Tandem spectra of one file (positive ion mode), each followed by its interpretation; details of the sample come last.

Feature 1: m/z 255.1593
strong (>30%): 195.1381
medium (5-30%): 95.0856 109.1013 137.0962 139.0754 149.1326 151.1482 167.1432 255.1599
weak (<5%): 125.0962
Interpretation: Ion formula C14H23O4+; adduct and structure open. (p = 0.99). RT 8.4 min.
Peak formulas, by exact mass: 255.1599 C14H23O4+ (precursor) | 195.1381 C12H19O2+ (loss of C2H4O2) | 167.1432 C11H19O+ (loss of C3H4O3) | 151.1482 C11H19+ (loss of C3H4O4) | 149.1326 C11H17+ (loss of C3H6O4) | 139.0754 C8H11O2+ (loss of C6H12O2) | 137.0962 C9H13O+ (loss of C5H10O3) | 125.0962 C8H13O+ (loss of C6H10O3) | 109.1013 C8H13+ (loss of C6H10O4) | 95.0856 C7H11+ (loss of C7H12O4)

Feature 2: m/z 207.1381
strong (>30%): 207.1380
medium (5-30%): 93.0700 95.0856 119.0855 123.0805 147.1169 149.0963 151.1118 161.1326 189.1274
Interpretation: Ion formula C13H19O2+; adduct and structure open. (p = 1.00). RT 8.5 min.
Peak formulas, by exact mass: 207.1380 C13H19O2+ (precursor) | 189.1274 C13H17O+ (loss of H2O) | 161.1326 C12H17+ (loss of CH2O2) | 151.1118 C10H15O+ (loss of C3H4O) | 149.0963 C10H13O+ (loss of C3H6O) | 147.1169 C11H15+ (loss of C2H4O2) | 119.0855 C9H11+ (loss of C4H8O2) | 95.0856 C7H11+ (loss of C6H8O2) | 93.0700 C7H9+ (loss of C6H10O2)

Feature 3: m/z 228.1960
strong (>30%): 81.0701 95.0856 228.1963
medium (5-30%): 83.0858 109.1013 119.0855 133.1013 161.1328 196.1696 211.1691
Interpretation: Ion formula C13H26NO2+; adduct and structure open. (p = 1.00). RT 8.6 min.
Peak formulas, by exact mass: 228.1963 C13H26NO2+ (precursor) | 211.1691 C13H23O2+ (loss of NH3) | 196.1696 C12H22NO+ (loss of CH4O) | 161.1328 C12H17+ (loss of CH9NO2) | 133.1013 C10H13+ (loss of C3H13NO2) | 119.0855 C9H11+ (loss of C4H15NO2) | 109.1013 C8H13+ (loss of C5H13NO2) | 95.0856 C7H11+ (loss of C6H15NO2) | 83.0858 C6H11+ (loss of C7H15NO2) | 81.0701 C6H9+ (loss of C7H17NO2)

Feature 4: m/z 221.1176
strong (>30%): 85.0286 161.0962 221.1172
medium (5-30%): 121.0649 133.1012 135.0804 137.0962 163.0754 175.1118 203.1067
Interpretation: Ion formula C13H17O3+; adduct and structure open. (p = 1.00). RT 8.6 min.
Peak formulas, by exact mass: 221.1172 C13H17O3+ (precursor) | 203.1067 C13H15O2+ (loss of H2O) | 175.1118 C12H15O+ (loss of CH2O2) | 163.0754 C10H11O2+ (loss of C3H6O) | 161.0962 C11H13O+ (loss of C2H4O2) | 137.0962 C9H13O+ (loss of C4H4O2) | 135.0804 C9H11O+ (loss of C4H6O2) | 133.1012 C10H13+ (loss of C3H4O3) | 121.0649 C8H9O+ (loss of C5H8O2) | 85.0286 C4H5O2+ (loss of C9H12O)

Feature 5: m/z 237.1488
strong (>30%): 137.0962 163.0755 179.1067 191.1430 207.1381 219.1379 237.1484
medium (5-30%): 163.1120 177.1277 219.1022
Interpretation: Likely formula C14H20O3 ([M+H]+, ion C14H21O3+). (p = 0.86). RT 8.6 min.
Peak formulas, by exact mass: 237.1484 C14H21O3+ (precursor) | 219.1379 C14H19O2+ (loss of H2O) | 207.1381 C13H19O2+ (loss of CH2O) | 191.1430 C13H19O+ (loss of CH2O2) | 179.1067 C11H15O2+ (loss of C3H6O) | 177.1277 C12H17O+ (loss of C2H4O2) | 163.1120 C11H15O+ (loss of C3H6O2) | 163.0755 C10H11O2+ (loss of C4H10O) | 137.0962 C9H13O+ (loss of C5H8O2)

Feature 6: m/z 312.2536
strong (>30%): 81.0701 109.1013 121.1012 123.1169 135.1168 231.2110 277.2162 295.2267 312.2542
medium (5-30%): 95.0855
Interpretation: Ion formula C18H34NO3+; adduct and structure open. (p = 1.00). RT 8.6 min.
Peak formulas, by exact mass: 312.2542 C18H34NO3+ (precursor) | 295.2267 C18H31O3+ (loss of NH3) | 277.2162 C18H29O2+ (loss of H2O + NH3) | 231.2110 C17H27+ (loss of CH7NO3) | 135.1168 C10H15+ (loss of C8H19NO3) | 123.1169 C9H15+ (loss of C9H19NO3) | 121.1012 C9H13+ (loss of C9H21NO3) | 109.1013 C8H13+ | 95.0855 C7H11+ | 81.0701 C6H9+

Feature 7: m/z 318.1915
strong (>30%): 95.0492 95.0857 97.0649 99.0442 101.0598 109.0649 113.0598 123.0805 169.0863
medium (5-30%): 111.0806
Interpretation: Ion formula C15H28NO6+; adduct and structure open. (p = 0.97). RT 8.7 min.
Peak formulas, by exact mass: 169.0863 C9H13O3+ (loss of C6H15NO3) | 113.0598 C6H9O2+ | 111.0806 C7H11O+ | 109.0649 C7H9O+ | 101.0598 C5H9O2+ | 99.0442 C5H7O2+ | 97.0649 C6H9O+ | 95.0857 C7H11+ | 95.0492 C6H7O+

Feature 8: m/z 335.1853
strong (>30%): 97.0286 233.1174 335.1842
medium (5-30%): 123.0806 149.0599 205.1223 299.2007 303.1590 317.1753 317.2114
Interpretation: Ion formula C19H27O5+; adduct and structure open. (p = 1.00). RT 8.7 min.
Peak formulas, by exact mass: 335.1842 C19H27O5+ (precursor) | 317.1753 C19H25O4+ (loss of H2O) | 303.1590 C18H23O4+ (loss of CH4O) | 233.1174 C14H17O3+ (loss of C5H10O2) | 205.1223 C13H17O2+ (loss of C6H10O3) | 149.0599 C9H9O2+ (loss of C10H18O3) | 97.0286 C5H5O2+

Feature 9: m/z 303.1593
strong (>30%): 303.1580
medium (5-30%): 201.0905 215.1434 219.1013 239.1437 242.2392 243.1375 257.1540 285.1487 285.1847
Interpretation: Ion formula C18H23O4+; adduct and structure open. (p = 1.00). RT 8.7 min.
Peak formulas, by exact mass: 303.1580 C18H23O4+ (precursor) | 285.1487 C18H21O3+ (loss of H2O) | 257.1540 C17H21O2+ (loss of CH2O2) | 243.1375 C16H19O2+ (loss of C2H4O2) | 239.1437 C17H19O+ (loss of CH2O2 + H2O) | 219.1013 C13H15O3+ (loss of C5H8O) | 215.1434 C15H19O+ (loss of C3H4O3) | 201.0905 C13H13O2+ (loss of C5H10O2)

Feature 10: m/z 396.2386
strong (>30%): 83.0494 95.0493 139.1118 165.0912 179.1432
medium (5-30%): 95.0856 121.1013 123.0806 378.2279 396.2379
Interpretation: Ion formula C21H34NO6+; adduct and structure open. (p = 1.00). RT 8.8 min.
Peak formulas, by exact mass: 396.2379 C21H34NO6+ (precursor) | 378.2279 C21H32NO5+ (loss of H2O) | 179.1432 C12H19O+ | 165.0912 C10H13O2+ | 139.1118 C9H15O+ | 121.1013 C9H13+ | 95.0856 C7H11+ | 95.0493 C6H7O+ | 83.0494 C5H7O+

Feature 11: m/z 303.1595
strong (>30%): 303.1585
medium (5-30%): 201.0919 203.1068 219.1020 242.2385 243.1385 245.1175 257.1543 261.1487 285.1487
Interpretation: Ion formula C18H23O4+; adduct and structure open. (p = 1.00). RT 8.8 min.
Peak formulas, by exact mass: 303.1585 C18H23O4+ (precursor) | 285.1487 C18H21O3+ (loss of H2O) | 261.1487 C16H21O3+ (loss of C2H2O) | 257.1543 C17H21O2+ (loss of CH2O2) | 245.1175 C15H17O3+ (loss of C3H6O) | 243.1385 C16H19O2+ (loss of C2H4O2) | 219.1020 C13H15O3+ (loss of C5H8O) | 203.1068 C13H15O2+ (loss of C5H8O2) | 201.0919 C13H13O2+ (loss of C5H10O2)

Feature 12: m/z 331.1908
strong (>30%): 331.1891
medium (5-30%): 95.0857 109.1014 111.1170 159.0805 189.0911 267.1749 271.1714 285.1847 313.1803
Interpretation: Ion formula C20H27O4+; adduct and structure open. (p = 0.99). RT 9.0 min.
Peak formulas, by exact mass: 331.1891 C20H27O4+ (precursor) | 313.1803 C20H25O3+ (loss of H2O) | 285.1847 C19H25O2+ (loss of CH2O2) | 267.1749 C19H23O+ (loss of CH2O2 + H2O) | 189.0911 C12H13O2+ (loss of C8H14O2) | 159.0805 C11H11O+ (loss of C9H16O3) | 111.1170 C8H15+ | 109.1014 C8H13+ | 95.0857 C7H11+

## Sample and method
Source given for the study: environmental samples
MS platform: Q Exactive
Study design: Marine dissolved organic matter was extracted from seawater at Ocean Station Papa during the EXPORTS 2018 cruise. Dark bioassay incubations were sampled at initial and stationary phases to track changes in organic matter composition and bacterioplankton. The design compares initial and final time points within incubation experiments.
Sample metadata: material: seawater dissolved organic matter extract; extract: PPL solid-phase extraction, methanol eluate; setting: dark incubation experiment; time: initial
Study: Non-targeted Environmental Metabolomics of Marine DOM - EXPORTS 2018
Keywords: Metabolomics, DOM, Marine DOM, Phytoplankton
